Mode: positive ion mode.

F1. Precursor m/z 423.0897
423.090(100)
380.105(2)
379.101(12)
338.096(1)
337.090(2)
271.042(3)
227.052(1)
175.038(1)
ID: C17H20NaO11+; most likely C17H20O11 as [M+Na]+. No structure assigned. Retention time: 146 s.
Candidates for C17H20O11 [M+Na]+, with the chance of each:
- COC(=O)c1ccccc1OC1OC(COC(=O)CC(=O)O)C(O)C(O)C1O (in silico), p=21%
- other, p=79%
Peak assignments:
- 175.038 C10H7O3+
- 227.052 C8H12NaO6+
- 271.042 C9H12NaO8+
- 337.090 C14H18NaO8+
- 379.101 C16H20NaO9+
- 423.090 C17H20NaO11+ precursor

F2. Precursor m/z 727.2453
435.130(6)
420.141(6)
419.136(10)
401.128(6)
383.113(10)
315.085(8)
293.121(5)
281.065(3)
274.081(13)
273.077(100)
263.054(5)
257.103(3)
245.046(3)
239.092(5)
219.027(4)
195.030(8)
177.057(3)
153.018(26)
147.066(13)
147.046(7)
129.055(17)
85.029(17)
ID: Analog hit: Theaflavanoside II | CC1OC(OC2C(Oc3cc(O)c4c(c3)OC(c3ccc(O)cc3)CC4=O)OC(COC3OCC(O)C(O)C3O)C(O)C2O)C(O)C(O)C1O | [M+H]+ | delta +14.0157 | +CH2. Likely C33H42O18, observed as [M+H]+. Probably one more CH2 (methylated form or homolog); the site is not known. The link is tentative. Retention time: 150 s.
Peak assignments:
- 85.029 C4H5O2+
- 129.055 C6H9O3+
- 147.066 C6H11O4+
- 153.018 C7H5O4+
- 239.092 C12H15O5+
- 257.103 C12H17O6+
- 273.077 C15H13O5+
- 281.065 C13H13O7+
- 315.085 C17H15O6+
- 383.113 C21H19O7+
- 401.128 C14H25O13+
- 435.130 C21H23O10+

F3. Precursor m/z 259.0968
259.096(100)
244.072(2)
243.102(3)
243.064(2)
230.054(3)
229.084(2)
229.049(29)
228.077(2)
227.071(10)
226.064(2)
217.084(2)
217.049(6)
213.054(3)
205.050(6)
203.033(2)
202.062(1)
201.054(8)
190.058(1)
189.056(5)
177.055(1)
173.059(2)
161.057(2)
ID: The ion is C15H15O4+. Likely class: Coumarins and derivatives. Retention time: 154 s.
Peak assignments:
- 173.059 C11H9O2+
- 201.054 C12H9O3+
- 203.033 C11H7O4+
- 205.050 C11H9O4+
- 213.054 C13H9O3+
- 217.049 C12H9O4+
- 227.071 C14H11O3+
- 229.049 C13H9O4+
- 243.064 C14H11O4+
- 259.096 C15H15O4+ precursor

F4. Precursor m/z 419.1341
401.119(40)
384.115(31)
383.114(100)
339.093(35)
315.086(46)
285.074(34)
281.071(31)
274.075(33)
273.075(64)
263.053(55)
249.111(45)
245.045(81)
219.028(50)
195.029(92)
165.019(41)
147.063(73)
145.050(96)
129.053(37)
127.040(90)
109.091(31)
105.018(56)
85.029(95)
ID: The ion is C21H23O9+. Retention time: 151 s.
Peak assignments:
- 85.029 C4H5O2+
- 105.018 C3H5O4+
- 145.050 C6H9O4+
- 165.019 C8H5O4+
- 195.029 C9H7O5+
- 219.028 C11H7O5+
- 245.045 C13H9O5+
- 249.111 C14H17O4+
- 273.075 C15H13O5+
- 285.074 C16H13O5+
- 315.086 C17H15O6+
- 383.114 C21H19O7+

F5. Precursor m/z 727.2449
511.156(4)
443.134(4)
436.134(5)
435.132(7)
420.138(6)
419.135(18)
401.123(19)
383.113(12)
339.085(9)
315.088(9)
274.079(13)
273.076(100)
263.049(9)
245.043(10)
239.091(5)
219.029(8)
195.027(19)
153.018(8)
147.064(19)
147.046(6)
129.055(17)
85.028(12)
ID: C33H43O18+; most likely C33H42O18 as [M+H]+. No structure assigned. Retention time: 152 s.
Candidates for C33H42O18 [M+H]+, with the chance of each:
- Naringin 6''-rhamnoside, CC1OC(OCC2OC(Oc3cc(O)c4c(c3)OC(c3ccc(O)cc3)CC4=O)C(OC3OC(C)C(O)C(O)C3O)C(O)C2O)C(O)C(O)C1O, p=16%
- CC1OC(OC2C(OC3C(Oc4cc(O)c5c(c4)OC(c4ccc(O)cc4)CC5=O)OC(CO)C(O)C3O)OC(C)C(O)C2O)C(O)C(O)C1O (in silico), p=4%
- other, p=80%
Peak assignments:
- 85.028 C4H5O2+
- 129.055 C6H9O3+
- 147.064 C6H11O4+
- 153.018 C7H5O4+
- 219.029 C11H7O5+
- 239.091 C12H15O5+
- 273.076 C15H13O5+
- 339.085 C19H15O6+
- 383.113 C21H19O7+
- 401.123 C21H21O8+
- 419.135 C21H23O9+
- 443.134 C23H23O9+

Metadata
Organism or sample type: Citrus sinensis
Mass spectrometer: maXis 4G
Preparation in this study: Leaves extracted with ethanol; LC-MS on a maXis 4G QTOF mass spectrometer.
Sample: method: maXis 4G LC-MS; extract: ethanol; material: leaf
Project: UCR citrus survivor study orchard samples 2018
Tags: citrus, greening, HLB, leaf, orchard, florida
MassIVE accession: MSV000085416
